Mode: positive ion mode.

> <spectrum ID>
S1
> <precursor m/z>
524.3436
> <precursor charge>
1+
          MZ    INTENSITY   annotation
     70.0648        0.374     C4H8N+
     72.0803        0.090    C4H10N+
     86.0961        0.112    C5H12N+
    116.0706        0.287  C5H10NO2+
    169.1334        1.000  C9H17N2O+
    170.1369        0.079
    185.1647        0.144 C10H21N2O+
    197.1284        0.451 C10H17N2O2+
    213.1596        0.114 C11H21N2O2+
    215.1392        0.078 C10H19N2O3+
    312.1917        0.726 C15H26N3O4+
    313.1945        0.112
    409.2804        0.222 C21H37N4O4+ (loss of C5H9NO2)
    524.3436        0.502 C26H46N5O6+ (precursor)
$$$$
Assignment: C26H46N5O6+; most likely C26H45N5O6 as [M+H]+. No structure assigned. Likely class: Polypeptides. It comes off at 6.0 min.
Ranked candidates for C26H45N5O6 [M+H]+: CC(C)CC(NC(=O)C(N)C(C)C)C(=O)N1CCCC1C(=O)NC(C(=O)N1CCCC1C(=O)O)C(C)C (0.59) | CCC(C)C(NC(=O)C(N)C(C)C)C(=O)N1CCCC1C(=O)NC(C(=O)N1CCCC1C(=O)O)C(C)C (in silico) (0.03) | other (0.38)

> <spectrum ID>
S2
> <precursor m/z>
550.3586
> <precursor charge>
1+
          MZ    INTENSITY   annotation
     70.0650        0.346     C4H8N+
     98.0962        0.254    C6H12N+
    112.1121        0.958    C7H14N+
    116.0708        0.414  C5H10NO2+
    169.1337        0.973  C9H17N2O+
    183.1858        0.127  C11H23N2+
    197.1285        0.558 C10H17N2O2+
    211.1807        0.842 C12H23N2O+
    239.1761        0.495 C13H23N2O2+
    312.1925        1.000
    313.1956        0.136
    336.2285        0.135 C18H30N3O3+
    435.2964        0.502 C23H39N4O4+ (loss of C5H9NO2)
    550.3592        0.591 C28H48N5O6+ (precursor)
$$$$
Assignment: C28H48N5O6+; most likely C28H47N5O6 as [M+H]+. No structure assigned. Likely class: Carboxylic acids and derivatives. It comes off at 6.1 min.

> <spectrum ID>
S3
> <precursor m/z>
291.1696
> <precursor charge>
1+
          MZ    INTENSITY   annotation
     86.0960        0.264    C5H12N+
    105.0695        0.061 C8H9+ (loss of C8H14N2O3)
    123.0666        0.040
    132.0808        0.467 C9H10N+ (loss of C7H13NO3)
    178.0862        1.000 C10H12NO2+ (loss of C6H11NO)
    179.0899        0.096
    291.1691        0.108 C16H23N2O3+ (precursor)
$$$$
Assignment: C16H23N2O3+; most likely C16H22N2O3 as [M+H]+. No structure assigned. Likely class: Carboxylic acids and derivatives. It comes off at 6.3 min.
Ranked candidates for C16H22N2O3 [M+H]+: CCC(C)C(N)C(=O)N1Cc2ccccc2CC1C(=O)O (0.09) | CC(C)CC(N)C(=O)N1Cc2ccccc2CC1C(=O)O (0.09) | other (0.82)

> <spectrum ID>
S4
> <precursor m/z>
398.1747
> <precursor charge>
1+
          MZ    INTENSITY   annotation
     70.0652        0.030
     92.0494        0.058     C6H6N+
    116.0699        0.034
    120.0443        1.000    C7H6NO+
    121.0474        0.062
    132.0471        0.022
    149.0722        0.021
    174.0543        0.025
    191.0817        0.100 C10H11N2O2+
    261.1295        0.034
    268.1116        0.424 C12H18N3O2S+ (loss of C6H10O3)
    269.1154        0.059
    380.1639        0.130 C18H26N3O4S+ (loss of H2O)
    381.1678        0.032
$$$$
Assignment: C18H28N3O5S+; most likely C18H27N3O5S as [M+H]+. No structure assigned. It comes off at 6.4 min.
Ranked candidates for C18H27N3O5S [M+H]+: CC(C)(CO)C(O)C(=O)NCCC(=O)NCCSC(=O)c1ccccc1N (in silico) (0.13) | CC(C)(CO)C(O)C(=O)NCCC(=O)NCCSC(=O)c1ccc(N)cc1 (in silico) (0.03) | other (0.84)

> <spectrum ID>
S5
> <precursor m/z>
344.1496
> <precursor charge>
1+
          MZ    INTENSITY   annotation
     91.0536        0.072
    117.0343        0.106     C8H5O+
    119.0492        0.053     C8H7O+
    145.0280        0.401 C9H5O2+ (loss of C10H17NO3)
    149.0595        0.095 C9H9O2+ (loss of C10H13NO3)
    151.0759        0.105 C9H11O2+ (loss of C10H11NO3)
    177.0544        1.000 C10H9O3+ (loss of C9H13NO2)
    178.0572        0.096
    215.0826        0.111
    344.1487        0.132 C19H22NO5+ (precursor)
$$$$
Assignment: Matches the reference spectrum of n-feruloyl-3-methoxytyramine. Formula C19H21NO5, ion [M+H]+, structure c1cc(O)c(OC)cc1CCN=C(O)C=Cc1ccc(O)c(OC)c1. Regioisomers cannot be ruled out by MS2. (Phenylpropanoids and polyketides / Cinnamic acids and derivatives). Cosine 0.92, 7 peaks. It comes off at 6.5 min.

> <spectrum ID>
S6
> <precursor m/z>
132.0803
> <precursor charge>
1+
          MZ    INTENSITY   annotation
     77.0380        0.025
     89.0385        0.087 C7H5+ (loss of C2H5N)
     90.0469        0.111     C7H6+•
     91.0554        0.035
    105.0698        0.072 C8H9+ (loss of HCN)
    117.0573        0.940    C8H7N+•
    118.0601        0.061
    130.0656        0.085
    132.0806        1.000 C9H10N+ (precursor)
$$$$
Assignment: Composition C9H10N+; not identified further. Likely class: Indoles and derivatives. It comes off at 6.7 min.

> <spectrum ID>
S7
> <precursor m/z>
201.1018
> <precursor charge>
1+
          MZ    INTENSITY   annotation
    115.0539        0.073 C9H7+ (loss of C3H6N2O)
    117.0575        0.035
    132.0799        0.029 C9H10N+ (loss of C3H3NO)
    142.0651        0.121 C10H8N+ (loss of C2H5NO)
    144.0681        0.265   C9H8N2+•
    156.1742        0.424
    157.1777        0.037
    159.0914        0.486 C10H11N2+ (loss of C2H2O)
    160.0948        0.078
    201.1022        1.000 C12H13N2O+ (precursor)
$$$$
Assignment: C12H13N2O+; most likely C12H12N2O as [M+H]+. No structure assigned. It comes off at 6.8 min.
Ranked candidates for C12H12N2O [M+H]+: N-(6-methylquinolin-8-yl)acetamide, CC(=O)Nc1cc(C)cc2cccnc12 (0.45) | other (0.55)

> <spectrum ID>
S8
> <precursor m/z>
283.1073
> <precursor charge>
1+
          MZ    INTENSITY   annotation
    118.0652        0.027
    120.0443        0.026
    128.0496        0.459 C9H6N+ (loss of C7H9NO3)
    129.0526        0.050
    146.0602        1.000 C9H8NO+ (loss of C7H7NO2)
    147.0634        0.110
    173.0841        0.022
$$$$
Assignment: C16H15N2O3+; most likely C16H14N2O3 as [M+H]+. No structure assigned. It comes off at 7.3 min.

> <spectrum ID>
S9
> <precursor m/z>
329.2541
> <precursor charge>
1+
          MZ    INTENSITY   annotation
     70.0649        0.157     C4H8N+
     86.0959        0.024    C5H12N+
     95.0861        0.030     C7H11+
    112.0873        0.090   C5H10N3+
    115.0866        0.046  C5H11N2O+
    116.0706        0.268  C5H10NO2+
    117.0744        0.031
    130.0975        0.061 C5H12N3O+ (loss of C11H21NO2)
    144.0447        0.100 C9H6NO+ (loss of C7H27N3O2)
    158.0924        0.187 C6H12N3O2+ (loss of C10H21NO)
    175.1186        0.111 C6H15N4O2+ (loss of C10H18O)
    270.2068        0.035 C15H28NO3+ (loss of CH5N3)
    312.2275        0.035 C16H30N3O3+ (loss of NH3)
    329.2548        1.000 C16H33N4O3+ (precursor)
$$$$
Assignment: C16H33N4O3+; most likely C16H32N4O3 as [M+H]+. No structure assigned. Likely class: Carboxylic acids and derivatives. It comes off at 7.4 min.

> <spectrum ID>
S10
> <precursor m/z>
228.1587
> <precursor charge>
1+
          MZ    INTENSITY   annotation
     67.0543        0.028
     74.0232        0.061
     74.0596        0.187
     85.0280        0.047
     86.0962        0.085
    102.0548        0.793 C4H8NO2+ (loss of C8H14O)
    103.0581        0.048
    109.1012        0.123 C8H13+ (loss of C4H9NO3)
    127.1116        1.000 C8H15O+ (loss of C4H7NO2)
    128.1147        0.077
    132.1021        0.065
    200.1644        0.040 C11H22NO2+ (loss of CO)
    210.1489        0.114 C12H20NO2+ (loss of H2O)
    228.1602        0.159 C12H22NO3+ (precursor)
$$$$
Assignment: Formula C12H21NO3, ion [M+H]+. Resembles C8-homoserine lactone (CCCCCCCC(=O)NC1CCOC1=O) but not peak for peak; possibly an isomer. Belongs to Carboxylic acids and derivatives. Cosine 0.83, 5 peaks. It comes off at 7.6 min.

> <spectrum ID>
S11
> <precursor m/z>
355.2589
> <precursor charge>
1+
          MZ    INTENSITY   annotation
     83.0855        0.056     C6H11+
     84.0806        1.000    C5H10N+
     97.1005        0.061     C7H13+
    111.0445        0.066    C6H7O2+
    125.0596        0.112    C7H9O2+
    129.1026        0.204  C6H13N2O+
    130.0865        0.530  C6H12NO2+
    147.1130        0.485 C6H15N2O2+
    153.0902        0.055   C9H13O2+
    167.1435        0.077 C11H19O+ (loss of C8H16N2O3)
    209.1533        0.117 C13H21O2+ (loss of C6H14N2O2)
    355.2586        0.804 C19H35N2O4+ (precursor)
$$$$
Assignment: C19H35N2O4+; most likely C19H34N2O4 as [M+H]+. No structure assigned. Likely class: Carboxylic acids and derivatives. It comes off at 7.8 min.

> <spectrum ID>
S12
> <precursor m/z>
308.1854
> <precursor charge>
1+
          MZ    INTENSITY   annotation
     91.0548        0.082      C7H7+
    119.0490        0.145 C8H7O+ (loss of C9H19NO3)
    123.0446        0.226 C7H7O2+ (loss of C10H19NO2)
    127.1119        0.064 C8H15O+ (loss of C9H11NO3)
    136.0759        1.000 C8H10NO+ (loss of C9H16O3)
    137.0793        0.078
    147.0439        0.079 C9H7O2+ (loss of C8H19NO2)
    165.0548        0.244 C9H9O3+ (loss of C8H17NO)
    165.1034        0.122
    182.0813        0.913 C9H12NO3+ (loss of C8H14O)
    183.0857        0.091
    192.0763        0.068
    193.0977        0.179
    264.1708        0.140
$$$$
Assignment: Formula C17H25NO4, ion [M+H]+. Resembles Tyr-C8:0 (CCCCCCCC(=O)NC(Cc1ccc(O)cc1)C(=O)O) but not peak for peak; possibly an isomer. Belongs to Organic acids and derivatives > Carboxylic acids and derivatives. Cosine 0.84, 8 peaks. It comes off at 8.1 min.

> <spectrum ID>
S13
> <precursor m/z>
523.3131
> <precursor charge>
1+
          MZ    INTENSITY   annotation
     70.0649        1.000     C4H8N+
     86.0962        0.088    C5H12N+
    116.0709        0.276  C5H10NO2+
    169.1356        0.102
    184.1346        0.162
    197.1290        0.052 C10H17N2O2+
    309.1816        0.785 C16H25N2O4+
    310.1862        0.133
    380.2559        0.115
    408.2497        0.745 C21H34N3O5+ (loss of C5H9NO2)
    409.2535        0.147
$$$$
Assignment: C26H43N4O7+; most likely C26H42N4O7 as [M+H]+. No structure assigned. It comes off at 8.2 min.

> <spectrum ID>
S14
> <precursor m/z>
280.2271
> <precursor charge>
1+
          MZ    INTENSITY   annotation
    120.0448        0.110 C7H6NO+ (loss of C10H24O)
    148.0759        0.195 C9H10NO+ (loss of C8H20O)
    149.0229        0.087
    149.0837        0.359  C9H11NO+•
    150.0902        0.074 C9H12NO+ (loss of C8H18O)
    166.0857        0.046 C9H12NO2+ (loss of C8H18)
    167.0936        0.067 C9H13NO2+•
    262.2170        0.496 C17H28NO+ (loss of H2O)
    263.2198        0.101
    278.2107        0.075
    280.2274        1.000 C17H30NO2+ (precursor)
$$$$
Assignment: C17H30NO2+; most likely C17H29NO2 as [M+H]+. No structure assigned. It comes off at 8.4 min.

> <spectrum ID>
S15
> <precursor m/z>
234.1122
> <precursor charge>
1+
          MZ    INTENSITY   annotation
     92.0488        0.107 C6H6N+ (loss of C7H10O3)
     97.0647        0.321 C6H9O+ (loss of C7H7NO2)
    120.0443        1.000 C7H6NO+ (loss of C6H10O2)
    121.0480        0.055
$$$$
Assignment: C13H16NO3+; most likely C13H15NO3 as [M+H]+. No structure assigned. Likely class: Benzene and substituted derivatives. It comes off at 8.8 min.
Ranked candidates for C13H15NO3 [M+H]+: 2-(hex-2-enoylamino)benzoic acid, CCCC=CC(=O)Nc1ccccc1C(=O)O (0.23) | other (0.77)

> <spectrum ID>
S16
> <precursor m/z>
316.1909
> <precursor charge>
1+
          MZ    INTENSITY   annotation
    118.0654        0.037 C8H8N+ (loss of C11H18O3)
    144.0799        0.089 C10H10N+ (loss of C9H16O3)
    172.0762        0.105 C11H10NO+ (loss of C8H16O2)
    173.0833        0.145 C11H11NO+•
    174.0899        0.059
    186.0907        0.188 C12H12NO+ (loss of C7H14O2)
    198.0904        0.042 C13H12NO+ (loss of C6H14O2)
    200.0692        0.046
    202.0865        0.083 C12H12NO2+ (loss of C7H14O)
    214.0861        0.097 C13H12NO2+ (loss of C6H14O)
    216.1017        0.107
    298.1797        0.059 C19H24NO2+ (loss of H2O)
    314.1751        0.274
    316.1902        1.000 C19H26NO3+ (precursor)
$$$$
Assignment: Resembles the [M+H]+ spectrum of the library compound (CCCCCCCCCc1c(C)c(O)c2ccccc2[n+]1[O-], m/z 302.2115); the precursor differs by +O -H2. So [M+H]+ of C19H25NO3. The scaffold is a hypothesis. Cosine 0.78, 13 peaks. It comes off at 9.2 min.

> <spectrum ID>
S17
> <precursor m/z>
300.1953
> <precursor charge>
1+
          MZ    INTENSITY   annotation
    144.0805        0.047 C10H10N+ (loss of C9H16O2)
    173.0831        0.429 C11H11NO+•
    174.0908        0.609 C11H12NO+ (loss of C8H14O)
    175.0955        0.076
    184.0763        0.067 C12H10NO+ (loss of C7H16O)
    186.0909        0.109 C12H12NO+ (loss of C7H14O)
    197.0835        0.064
    198.0898        0.064
    211.0979        0.026
    213.0781        0.037
    282.1847        0.083
    284.2007        0.044
    298.1805        0.153
    300.1957        1.000 C19H26NO2+ (precursor)
$$$$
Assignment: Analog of HMNQ (CCCCCCCCCc1[nH]c2ccccc2c(=O)c1C); mass difference +13.9793, +O -H2. Formula C19H25NO2, [M+H]+. The formula is firmer than the structure. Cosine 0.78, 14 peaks. It comes off at 9.6 min.

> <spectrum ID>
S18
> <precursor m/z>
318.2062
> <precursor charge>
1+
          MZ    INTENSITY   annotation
    144.0804        0.068 C10H10N+ (loss of C9H18O3)
    172.0754        0.069 C11H10NO+ (loss of C8H18O2)
    173.0831        0.208 C11H11NO+•
    174.0898        0.066
    176.0700        0.046 C10H10NO2+ (loss of C9H18O)
    184.0759        0.147
    186.0909        0.042 C12H12NO+ (loss of C7H16O2)
    190.0860        0.053 C11H12NO2+ (loss of C8H16O)
    198.0914        0.078
    212.1066        0.114
    300.1962        0.390 C19H26NO2+ (loss of H2O)
    301.1988        0.071
    316.1903        0.061
    318.2057        1.000 C19H28NO3+ (precursor)
$$$$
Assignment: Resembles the [M+H]+ spectrum of a known compound (CCCCCCC=CCc1c(C)c(O)c2ccccc2[n+]1[O-], m/z 300.1958); the precursor differs by +H2O. That gives C19H28NO3+. The link is tentative. It comes off at 9.8 min.

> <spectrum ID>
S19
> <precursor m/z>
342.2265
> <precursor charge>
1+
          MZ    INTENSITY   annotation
     97.0644        0.165     C6H9O+
    107.0844        0.042
    113.0594        0.140    C6H9O2+
    125.0594        1.000    C7H9O2+
    126.0626        0.069
    153.0902        0.043 C9H13O2+ (loss of C9H19NO3)
    223.1684        0.696 C14H23O2+ (loss of C4H9NO3)
    224.1723        0.085
    282.1859        0.192
    324.2164        0.086 C18H30NO4+ (loss of H2O)
$$$$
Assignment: Composition C18H32NO5+; not identified further. It comes off at 9.9 min.

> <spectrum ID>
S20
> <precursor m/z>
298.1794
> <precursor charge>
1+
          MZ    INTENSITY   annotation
    130.0644        0.126 C9H8N+ (loss of C10H16O2)
    158.0598        0.156 C10H8NO+ (loss of C9H16O)
    172.0763        0.092 C11H10NO+ (loss of C8H14O)
    173.0835        0.144 C11H11NO+•
    176.0703        0.161 C10H10NO2+ (loss of C9H14)
    184.0742        0.122
    186.0914        0.192 C12H12NO+ (loss of C7H12O)
    189.0785        0.840 C11H11NO2+•
    198.0914        0.186 C13H12NO+ (loss of C6H12O)
    200.0706        0.134 C12H10NO2+ (loss of C7H14)
    202.0852        0.125 C12H12NO2+ (loss of C7H12)
    213.0775        0.108 C13H11NO2+•
    214.0849        0.176
    298.1793        1.000 C19H24NO2+ (precursor)
$$$$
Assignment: Tentative composition C19H24NO2+. Likely class: Quinolines and derivatives. It comes off at 10.3 min.

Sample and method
Species: Burkholderia thailandensis
Instrument: impact II
Sample: material: bacterial culture extract
Tags: microbeMAAST, Burkholderia, Virbrio
Accession: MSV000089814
